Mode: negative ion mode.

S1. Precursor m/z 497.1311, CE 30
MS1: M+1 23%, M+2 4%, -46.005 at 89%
strong (>30%): 137.024 [C7H5O3-] 451.125 [C21H23O11-] 125.024 [C6H5O3-]
medium (5-30%): 151.040 [C8H7O3-] 271.062 [C15H11O5-] 452.131 289.072 [C15H13O6-]
weak (<5%): 59.014 128.829 67.970 108.073 147.941 118.123
Interpretation: Level 3: C21H24O11 | [M+HCOO]- | Catechin 3-O-glucose or isomer | OCC1OC(OC2Cc3c(O)cc(O)cc3OC2c2ccc(O)c(O)c2)C(O)C(O)C1O. Class: Phenylpropanoids and polyketides / Flavonoids. Observed at 5.7 min.

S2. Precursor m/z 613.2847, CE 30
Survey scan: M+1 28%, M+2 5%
strong (>30%): 613.284 [C28H35F2N10O4- (precursor)] 213.125 595.273 [C28H33F2N10O3-] 578.250
medium (5-30%): 423.226 166.087 [C9H12NO2-] 124.041 560.235 [C28H28F2N9O2-] 96.009 [C4H2NO2-] 169.135 [C9H17N2O-] 579.251 573.756
weak (<5%): 127.051 [C5H7N2O2-] 74.893 312.193 [C15H26N3O4-] 202.105 99.009 94.931 128.852
Interpretation: Formula only (level 4): C28H36F2N10O4, [M-H]-. Observed at 5.8 min.

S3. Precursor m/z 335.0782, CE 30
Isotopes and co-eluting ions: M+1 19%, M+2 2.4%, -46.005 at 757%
strong (>30%): 289.073 [C15H13O6-]
medium (5-30%): 245.081 293.115 83.106 205.051 [C11H9O4-] 101.886 184.947
Interpretation: Composition C16H15O8-; not identified further. Estimated probability 0.99. Observed at 5.8 min.

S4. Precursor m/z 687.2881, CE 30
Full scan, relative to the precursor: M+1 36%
strong (>30%): 643.298 [C31H47O14-]
medium (5-30%): 644.300 101.024 [C4H5O3-] 89.024 [C3H5O3-] 59.014 [C2H3O2-]
weak (<5%): 71.014 [C3H3O2-] 221.067 [C8H13O7-] 319.191 [C19H27O4-] 161.046 119.035 131.035 301.183 73.030 179.057 113.024 687.289 [C32H47O16- (precursor)] 643.379 59.017 380.221
Interpretation: Likely formula C32H48O16 ([M-H]-, ion C32H47O16-). Estimated probability 0.99. Observed at 5.8 min.
Chance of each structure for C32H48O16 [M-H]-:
- 11% C=C1C2CCC3C4(C)CC(OC5OC(CO)C(O)C(O)C5OC5OC(CO)C(O)C(O)C5O)CC(C(=O)O)(C(=O)O)C4CCC3(C2)C1O (in silico)
- 89% not listed

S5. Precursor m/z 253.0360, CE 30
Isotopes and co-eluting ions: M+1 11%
strong (>30%): 137.024 [C7H5O3-]
medium (5-30%): 93.035 [C6H5O-] 71.014 [C3H3O2-] 115.004 [C4H3O4-]
weak (<5%): 138.028 61.988 133.015 203.049 134.941
Interpretation: Likely formula C11H10O7 ([M-H]-, ion C11H9O7-). Class: Benzene and substituted derivatives. Estimated probability 1.00. Observed at 5.8 min.
Chance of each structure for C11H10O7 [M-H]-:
- 10% 2-(4-hydroxybenzoyl)oxybutanedioic acid, O=C(O)CC(OC(=O)c1ccc(O)cc1)C(=O)O
- 5% 2-(2-hydroxybenzoyl)oxybutanedioic acid, O=C(O)CC(OC(=O)c1ccccc1O)C(=O)O (in silico)
- 85% not listed

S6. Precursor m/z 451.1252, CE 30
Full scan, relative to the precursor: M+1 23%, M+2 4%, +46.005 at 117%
strong (>30%): 137.024 [C7H5O3-] 451.125 [C21H23O11- (precursor)] 125.024 [C6H5O3-]
medium (5-30%): 151.040 [C8H7O3-] 271.061 [C15H11O5-] 61.988 388.170
weak (<5%): 150.033 289.072 [C15H13O6-] 149.025 68.020 145.030 123.045 59.014 83.014 313.094 109.030 89.024 138.028 329.088 57.035 68.025 166.027 227.072 126.028 383.045 272.066
Interpretation: Composition C21H23O11-; not identified further. Class: Flavonoids. Estimated probability 1.00. Possibly an in-source product of S1. Observed at 5.8 min.

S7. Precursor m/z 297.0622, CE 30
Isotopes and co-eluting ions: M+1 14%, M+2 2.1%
strong (>30%): 181.051 [C9H9O4-]
medium (5-30%): 137.061 [C8H9O2-] 115.004 [C4H3O4-] 71.014 [C3H3O2-] 59.014 [C2H3O2-]
weak (<5%): 121.030 297.063 [C13H13O8- (precursor)] 182.055 109.029 109.066 73.030 113.061 165.056 209.082 135.046 119.050
Interpretation: Likely formula C13H14O8 ([M-H]-, ion C13H13O8-). Class: Benzene and substituted derivatives. Estimated probability 0.99. Observed at 5.8 min.
Chance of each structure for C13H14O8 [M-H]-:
- 17% COc1ccc(C(=O)OC(CC(=O)O)C(=O)O)cc1OC (in silico)
- 83% not listed

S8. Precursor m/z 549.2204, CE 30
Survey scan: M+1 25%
strong (>30%): 549.220 [C24H37O14- (precursor)]
medium (5-30%): 113.024 [C5H5O3-] 59.014 [C2H3O2-] 71.014 [C3H3O2-] 89.024 [C3H5O3-] 61.027 101.024 [C4H5O3-] 85.029 [C4H5O2-]
weak (<5%): 137.025 [C7H5O3-] 221.068 [C8H13O7-] 207.103 [C12H15O3-] 413.109 387.167 [C18H27O9-] 119.035 [C4H7O4-] 161.046 [C6H9O5-] 397.848 96.969 163.113 [C11H15O-] 294.240 323.255
Interpretation: Likely formula C24H38O14 ([M-H]-, ion C24H37O14-). Class: Fatty Acyls. Estimated probability 0.95. Observed at 5.8 min.
Chance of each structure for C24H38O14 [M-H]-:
- 10% O=C(O)CC1CCC(=O)C1CC=CCCOC1OC(CO)C(O)C(O)C1OC1OC(CO)C(O)C(O)C1O (in silico)
- 5% CC=CC(CC1C(=O)CCC1CC(=O)O)OC1OC(CO)C(OC2OC(CO)C(O)C(O)C2O)C(O)C1O
- 85% not listed

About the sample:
Mass spectrometer: Thermo Scientific Q Exactive Plus
Repository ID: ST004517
